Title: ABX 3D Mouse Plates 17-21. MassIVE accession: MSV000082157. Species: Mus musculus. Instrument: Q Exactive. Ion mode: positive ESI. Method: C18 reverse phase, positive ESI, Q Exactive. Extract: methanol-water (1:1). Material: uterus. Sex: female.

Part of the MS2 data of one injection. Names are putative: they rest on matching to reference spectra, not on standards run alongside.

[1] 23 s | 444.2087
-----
(70.0654, 0.45) <C4H8N+>
(72.0810, 1.00) <C4H10N+>
(185.0918, 0.32) <C8H13N2O3+>
(213.0867, 0.35) <C9H13N2O4+>
(312.1527, 0.09)
(439.8390, 0.07)
-----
Likely formula C18H29N5O8 ([M+H]+, ion C18H30N5O8+).
Ranked candidates for C18H29N5O8 [M+H]+: CC(C)C(NC(=O)C1CCCN1C(=O)C(N)CC(=O)O)C(=O)NC(CC(N)=O)C(=O)O (in silico) (18%); something else (82%)

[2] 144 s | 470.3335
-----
(70.0652, 0.41) <C4H8N+>
(84.0809, 0.31) <C5H10N+>
(86.0965, 0.35) <C5H12N+>
(91.8731, 0.06)
(101.1069, 0.05) <C5H13N2+>
(129.1019, 0.32) <C6H13N2O+>
(147.1130, 0.24) <C6H15N2O2+>
(199.1799, 0.14) <C11H23N2O+>
(226.1551, 0.13) <C11H20N3O2+>
(227.1733, 0.06)
(244.1659, 1.00) <C11H22N3O3+>
(470.3349, 0.25) <precursor>
-----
The ion is C23H44N5O5+.

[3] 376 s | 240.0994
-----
(57.0704, 0.07) <C4H9+ loss of C4H10NO5P>
(84.9594, 0.05)
(86.0964, 0.64) <C5H12N+ loss of C3H7O5P>
(91.0537, 0.05) <C7H7+ loss of CH12NO5P>
(95.0854, 0.06) <C7H11+ loss of CH8NO5P>
(124.9997, 0.70) <C2H6O4P+ loss of C6H13NO>
(152.1918, 0.07)
(175.8578, 0.07)
(181.0257, 0.50) <C5H10O5P+ loss of C3H9N>
(240.0993, 1.00) <precursor>
-----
The ion is C8H19NO5P+. Class: Organic phosphoric acids and derivatives. Possibly formed in the source.

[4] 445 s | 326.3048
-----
(56.9169, 0.04)
(62.0604, 1.00) <C2H8NO+>
(81.0701, 0.07) <C6H9+>
(83.0854, 0.10) <C6H11+>
(108.9459, 0.06)
(118.0896, 0.05)
(143.0033, 0.05)
(261.8945, 0.08)
-----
NAE 18:1, C20H39NO2, [M+H]+; N-acylethanolamine by its class-specific fragments.

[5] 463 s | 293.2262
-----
(67.0546, 0.53) <C5H7+>
(81.0700, 1.00) <C6H9+>
(95.0855, 0.84) <C7H11+ loss of C15H18>
(107.0854, 0.17) <C8H11+ loss of C14H18>
(109.1012, 0.50) <C8H13+ loss of C14H16>
(119.0867, 0.11)
(121.1008, 0.45) <C9H13+ loss of C13H16>
(123.1166, 0.13) <C9H15+ loss of C13H14>
(135.1170, 0.17) <C10H15+ loss of C12H14>
(144.0418, 0.12)
(156.1516, 0.12)
-----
The ion is C22H29+.

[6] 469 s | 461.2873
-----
(95.0859, 0.07) <C7H11+>
(125.0209, 0.09) <C4H6NaO3+>
(337.2738, 0.13) <C21H37O3+ loss of C4H5NaO3>
(359.2568, 0.10) <C23H35O3+ loss of C2H7NaO3>
(461.2869, 1.00) <precursor>
-----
Likely formula C25H42O6 ([M+Na]+, ion C25H42NaO6+).

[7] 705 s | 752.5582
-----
(55.0546, 0.08)
(56.9699, 0.06)
(57.0339, 0.09)
(57.0705, 0.09)
(67.0546, 0.42)
(69.0702, 0.17)
(79.0544, 0.41)
(81.0701, 0.45)
(83.0858, 0.10)
(91.0540, 0.44) <C7H7+>
(93.0700, 0.43) <C7H9+>
(95.0854, 0.40) <C7H11+>
(105.0700, 0.16) <C8H9+>
(107.0850, 0.08) <C8H11+>
(107.8795, 0.07)
(109.1014, 0.23) <C8H13+>
(117.0696, 0.12) <C9H9+>
(119.0855, 0.49) <C9H11+>
(121.1011, 0.17) <C9H13+>
(129.0543, 0.11) <C6H9O3+>
(131.0851, 0.17) <C10H11+>
(133.1012, 0.13) <C10H13+>
(135.1173, 0.10) <C10H15+>
(145.1015, 0.10) <C11H13+>
(147.1167, 0.11) <C11H15+>
(157.1007, 0.08) <C12H13+>
(171.1161, 0.09) <C13H15+>
(203.1789, 0.35) <C15H23+>
(294.3153, 0.28) <C20H40N+>
(361.2737, 1.00) <C23H37O3+>
(362.2762, 0.08)
(389.3130, 0.08)
(392.2920, 0.60) <C20H43NO4P+>
(711.0372, 0.08)
-----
C43H78NO7P, [M+H]+: PE O-38:5 or an isomer (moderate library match).
